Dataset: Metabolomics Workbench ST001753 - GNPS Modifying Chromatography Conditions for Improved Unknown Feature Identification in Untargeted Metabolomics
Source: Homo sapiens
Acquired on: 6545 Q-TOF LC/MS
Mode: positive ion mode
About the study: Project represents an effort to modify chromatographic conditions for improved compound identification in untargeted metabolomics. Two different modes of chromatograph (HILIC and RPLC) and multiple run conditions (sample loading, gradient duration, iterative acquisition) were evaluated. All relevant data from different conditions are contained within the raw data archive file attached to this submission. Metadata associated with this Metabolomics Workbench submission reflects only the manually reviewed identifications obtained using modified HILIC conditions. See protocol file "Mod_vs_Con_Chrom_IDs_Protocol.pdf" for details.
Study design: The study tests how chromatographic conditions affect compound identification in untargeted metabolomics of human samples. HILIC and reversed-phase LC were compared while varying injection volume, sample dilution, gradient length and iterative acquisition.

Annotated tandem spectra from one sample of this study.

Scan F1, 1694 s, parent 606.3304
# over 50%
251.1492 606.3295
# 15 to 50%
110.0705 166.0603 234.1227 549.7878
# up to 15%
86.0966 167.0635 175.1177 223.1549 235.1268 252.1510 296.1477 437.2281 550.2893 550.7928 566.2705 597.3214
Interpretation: No confident match or formula.

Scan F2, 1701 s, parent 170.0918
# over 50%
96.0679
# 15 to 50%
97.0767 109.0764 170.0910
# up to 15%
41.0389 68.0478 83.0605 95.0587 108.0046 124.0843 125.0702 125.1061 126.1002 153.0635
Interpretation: C7H12N3O2+; most likely C7H11N3O2 as [M+H]+. No structure assigned. Class: Carboxylic acids and derivatives. Confidence 0.97.
Possible structures for C7H11N3O2 [M+H]+ (probability): 3-methylhistidine, Cn1cncc1CC(N)C(=O)O (0.38) | 1-Methyl-L-histidine, Cn1cnc(CC(N)C(=O)O)c1 (0.19) | not listed (0.43)
Peaks: m/z 41.0389 C3H5+ | m/z 83.0605 C4H7N2+ loss of C3H5NO2 | m/z 97.0767 C5H9N2+ loss of C2H3NO2 | m/z 109.0764 C6H9N2+ loss of CH3NO2 | m/z 125.0702 C6H9N2O+ loss of CH3NO | m/z 170.0910 C7H12N3O2+ (precursor)

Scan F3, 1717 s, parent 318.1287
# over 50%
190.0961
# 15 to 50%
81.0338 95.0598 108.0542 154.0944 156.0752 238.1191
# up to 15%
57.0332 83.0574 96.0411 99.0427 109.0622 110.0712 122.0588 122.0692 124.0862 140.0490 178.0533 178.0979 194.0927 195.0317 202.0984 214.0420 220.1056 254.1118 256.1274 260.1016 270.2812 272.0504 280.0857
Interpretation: C12H20N3O7+; most likely C12H19N3O7 as [M+H]+. No structure assigned. Class: Carboxylic acids and derivatives. Confidence 0.92.
Possible structures for C12H19N3O7 [M+H]+ (probability): <small>D</small>-Fructose-<small>L</small>-histidine, O=C(O)C(Cc1cnc[nH]1)NCC(=O)C(O)C(O)C(O)CO (0.13) | N-(1-Deoxy-1-fructosyl)histidine, O=C(O)C(Cc1c[nH]cn1)NCC1(O)OC(CO)C(O)C1O (0.12) | O=C(O)C(Cc1cnc[nH]1)NCC1(O)OCC(O)C(O)C1O (0.05) | not listed (0.70)
Peaks: m/z 57.0332 C3H5O+ | m/z 81.0338 C5H5O+ | m/z 95.0598 C5H7N2+ | m/z 108.0542 C5H6N3+ | m/z 109.0622 C2H9N2O3+ | m/z 110.0712 C5H8N3+ | m/z 122.0588 C7H8NO+ | m/z 124.0862 C6H10N3+ | m/z 140.0490 C10H6N+ | m/z 156.0752 C6H10N3O2+ | m/z 178.0979 C9H12N3O+ | m/z 190.0961 C10H12N3O+ | m/z 194.0927 C9H12N3O2+ | m/z 202.0984 C11H12N3O+ | m/z 238.1191 C11H16N3O3+ loss of CH4O4 | m/z 254.1118 C11H16N3O4+ loss of CH2O2 + H2O | m/z 256.1274 C11H18N3O4+ loss of CH2O3

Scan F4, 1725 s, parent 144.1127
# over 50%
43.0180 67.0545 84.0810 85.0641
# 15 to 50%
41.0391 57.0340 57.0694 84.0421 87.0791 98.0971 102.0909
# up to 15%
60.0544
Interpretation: Composition C6H14N3O+; not identified further. Possibly formed in the source. Confidence 1.00.
Peaks: m/z 41.0391 C3H5+ | m/z 43.0180 C2H3O+ | m/z 57.0340 C3H5O+ loss of C3H9N3 | m/z 57.0694 C4H9+ loss of C2H5N3O | m/z 67.0545 C5H7+ loss of CH7N3O | m/z 84.0810 C5H10N+ loss of CH4N2O | m/z 85.0641 C5H9O+ loss of CH5N3 | m/z 102.0909 C5H12NO+ loss of CH2N2

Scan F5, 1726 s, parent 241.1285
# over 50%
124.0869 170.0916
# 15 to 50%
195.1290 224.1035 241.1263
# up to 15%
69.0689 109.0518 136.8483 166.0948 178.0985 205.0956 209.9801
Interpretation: C10H17N4O3+; most likely C10H16N4O3 as [M+H]+. No structure assigned. Confidence 0.95.
Possible structures for C10H16N4O3 [M+H]+ (probability): Balenine, Cn1cnc(CC(NC(=O)CCN)C(=O)O)c1 (0.18) | Anserine, Cn1cncc1CC(NC(=O)CCN)C(=O)O (0.05) | not listed (0.77)
Peaks: m/z 69.0689 C5H9+ | m/z 109.0518 C4H5N4+ | m/z 124.0869 C6H10N3+ | m/z 170.0916 C7H12N3O2+ loss of C3H5NO | m/z 178.0985 C9H12N3O+ loss of CH5NO2 | m/z 224.1035 C10H14N3O3+ loss of NH3

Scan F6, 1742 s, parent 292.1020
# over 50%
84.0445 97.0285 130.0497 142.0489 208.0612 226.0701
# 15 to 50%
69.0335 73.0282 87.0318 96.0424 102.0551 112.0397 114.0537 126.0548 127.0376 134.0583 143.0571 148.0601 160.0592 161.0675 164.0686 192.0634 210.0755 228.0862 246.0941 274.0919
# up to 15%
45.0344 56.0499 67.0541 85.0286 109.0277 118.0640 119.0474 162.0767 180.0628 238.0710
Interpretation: Composition C11H18NO8+; not identified further. Confidence 1.00.
Peaks: m/z 45.0344 C2H5O+ | m/z 56.0499 C3H6N+ | m/z 67.0541 C5H7+ | m/z 69.0335 C4H5O+ | m/z 73.0282 C3H5O2+ | m/z 84.0445 C4H6NO+ | m/z 85.0286 C4H5O2+ | m/z 97.0285 C5H5O2+ | m/z 102.0551 C4H8NO2+ | m/z 109.0277 C6H5O2+ | m/z 112.0397 C5H6NO2+ | m/z 114.0537 C5H8NO2+ | m/z 118.0640 C8H8N+ | m/z 126.0548 C6H8NO2+ | m/z 127.0376 C6H7O3+ | m/z 130.0497 C5H8NO3+ | m/z 142.0489 C6H8NO3+ | m/z 148.0601 C5H10NO4+ | m/z 160.0592 C6H10NO4+ | m/z 162.0767 C6H12NO4+ | m/z 208.0612 C10H10NO4+ loss of CH8O4 | m/z 210.0755 C10H12NO4+ loss of CH6O4 | m/z 226.0701 C10H12NO5+ loss of CH6O3 | m/z 228.0862 C10H14NO5+ loss of CH2O2 + H2O | m/z 238.0710 C11H12NO5+ loss of 3 H2O | m/z 274.0919 C11H16NO7+ loss of H2O

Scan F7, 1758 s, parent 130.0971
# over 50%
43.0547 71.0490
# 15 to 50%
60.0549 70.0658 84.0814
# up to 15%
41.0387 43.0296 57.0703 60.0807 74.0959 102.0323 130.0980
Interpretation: C5H12N3O+; most likely C5H11N3O as [M+H]+. No structure assigned. Confidence 0.93.
Possible structures (probability): 4-guanidinobutanal, N=C(N)NCCCC=O as [M+H]+ (0.34) | 1-(diaminomethylidene)pyrrolidin-1-ium-2-ol, NC(N)=[N+]1CCCC1O as [M+H]+ (0.11) | not listed (0.55)
Peaks: m/z 41.0387 C3H5+ loss of C2H7N3O | m/z 43.0547 C3H7+ loss of C2H5N3O | m/z 57.0703 C4H9+ loss of CH3N3O | m/z 60.0807 C3H10N+ loss of C2H2N2O | m/z 70.0658 C4H8N+ loss of CH4N2O | m/z 71.0490 C4H7O+ loss of CH5N3 | m/z 74.0959 C4H12N+ loss of CN2O | m/z 130.0980 C5H12N3O+ (precursor)

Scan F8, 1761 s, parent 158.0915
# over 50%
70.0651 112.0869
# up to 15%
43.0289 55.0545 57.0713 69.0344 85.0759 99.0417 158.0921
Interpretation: C6H12N3O2+; most likely C6H11N3O2 as [M+H]+. No structure assigned. Class: Carboxylic acids and derivatives. Confidence 0.95.
Possible structures for C6H11N3O2 [M+H]+ (probability): 2-amino-5-(cyanoamino)pentanoic acid, N#CNCCCC(N)C(=O)O (0.15) | NC1=NCCCC(C(=O)O)N1 (0.15) | 2-amino-2-(propyliminomethylimino)acetic acid, CCCN=CN=C(N)C(=O)O (0.04) | not listed (0.66)
Peaks: m/z 55.0545 C4H7+ | m/z 57.0713 C4H9+ | m/z 69.0344 C4H5O+ loss of C2H7N3O | m/z 70.0651 C4H8N+ loss of C2H4N2O2 | m/z 85.0759 C4H9N2+ loss of C2H3NO2 | m/z 112.0869 C5H10N3+ loss of CH2O2 | m/z 158.0921 C6H12N3O2+ (precursor)

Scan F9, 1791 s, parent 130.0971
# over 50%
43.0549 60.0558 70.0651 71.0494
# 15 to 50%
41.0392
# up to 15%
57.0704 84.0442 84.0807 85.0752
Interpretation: C5H12N3O+; most likely C5H11N3O as [M+H]+. No structure assigned. Confidence 0.94.
Possible structures (probability): 4-guanidinobutanal, N=C(N)NCCCC=O as [M+H]+ (0.34) | 1-(diaminomethylidene)pyrrolidin-1-ium-2-ol, NC(N)=[N+]1CCCC1O as [M+H]+ (0.11) | not listed (0.55)
Peaks: m/z 41.0392 C3H5+ loss of C2H7N3O | m/z 43.0549 C3H7+ loss of C2H5N3O | m/z 57.0704 C4H9+ loss of CH3N3O | m/z 70.0651 C4H8N+ loss of CH4N2O | m/z 71.0494 C4H7O+ loss of CH5N3 | m/z 84.0442 C4H6NO+ loss of CH6N2 | m/z 85.0752 C4H9N2+ loss of CH3NO

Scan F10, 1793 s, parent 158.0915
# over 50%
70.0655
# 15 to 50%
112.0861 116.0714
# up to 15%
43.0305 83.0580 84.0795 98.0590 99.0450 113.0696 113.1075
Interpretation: C6H12N3O2+; most likely C6H11N3O2 as [M+H]+. No structure assigned. Confidence 0.96.
Peaks: m/z 70.0655 C4H8N+ loss of C2H4N2O2 | m/z 84.0795 C5H10N+ loss of CH2N2O2 | m/z 98.0590 C5H8NO+ loss of CH4N2O | m/z 99.0450 C5H7O2+ loss of CH5N3 | m/z 112.0861 C5H10N3+ loss of CH2O2 | m/z 113.0696 C5H9N2O+ loss of CH3NO | m/z 116.0714 C5H10NO2+ loss of CH2N2

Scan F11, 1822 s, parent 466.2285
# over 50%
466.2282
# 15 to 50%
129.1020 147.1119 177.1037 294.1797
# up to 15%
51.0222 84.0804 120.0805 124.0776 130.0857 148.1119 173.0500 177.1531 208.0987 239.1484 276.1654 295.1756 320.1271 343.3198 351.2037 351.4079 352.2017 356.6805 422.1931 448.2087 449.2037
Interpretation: C21H32N5O7+; most likely C21H31N5O7 as [M+H]+. No structure assigned. Confidence 0.92.
Possible structures for C21H31N5O7 [M+H]+ (probability): NCCCCC(NC(=O)C(Cc1ccccc1)NC(=O)CNC(=O)C(N)CC(=O)O)C(=O)O (in silico) (0.22) | not listed (0.78)
Peaks: m/z 51.0222 C4H3+ | m/z 84.0804 C5H10N+ | m/z 120.0805 C8H10N+ | m/z 129.1020 C6H13N2O+ | m/z 130.0857 C6H12NO2+ | m/z 147.1119 C6H15N2O2+ | m/z 148.1119 C10H14N+ | m/z 177.1037 C10H13N2O+ | m/z 276.1654 C10H22N5O4+ | m/z 351.2037 C17H27N4O4+ | m/z 422.1931 C20H28N3O7+ loss of CH4N2 | m/z 449.2037 C21H29N4O7+ loss of NH3 | m/z 466.2282 C21H32N5O7+ (precursor)

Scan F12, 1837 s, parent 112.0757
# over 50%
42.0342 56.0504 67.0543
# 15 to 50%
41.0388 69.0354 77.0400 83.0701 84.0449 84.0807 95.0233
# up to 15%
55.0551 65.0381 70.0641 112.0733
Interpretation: C6H10NO+; most likely C6H9NO as [M+H]+. No structure assigned. Confidence 0.94.
Possible structures for C6H9NO [M+H]+ (probability): 2,3,4,5-tetrahydropyridine-6-carbaldehyde, O=CC1=NCCCC1 (0.32) | 1,2,3,4-tetrahydropyridine-5-carbaldehyde, O=CC1=CNCCC1 (0.08) | not listed (0.60)
Peaks: m/z 41.0388 C3H5+ loss of C3H5NO | m/z 42.0342 C2H4N+ loss of C4H6O | m/z 55.0551 C4H7+ loss of C2H3NO | m/z 56.0504 C3H6N+ loss of C3H4O | m/z 65.0381 C5H5+ loss of CH5NO | m/z 67.0543 C5H7+ loss of CH3NO | m/z 70.0641 C4H8N+ loss of C2H2O | m/z 77.0400 C6H5+ loss of H2O + NH3 | m/z 84.0449 C4H6NO+ loss of C2H4 | m/z 84.0807 C5H10N+ loss of CO
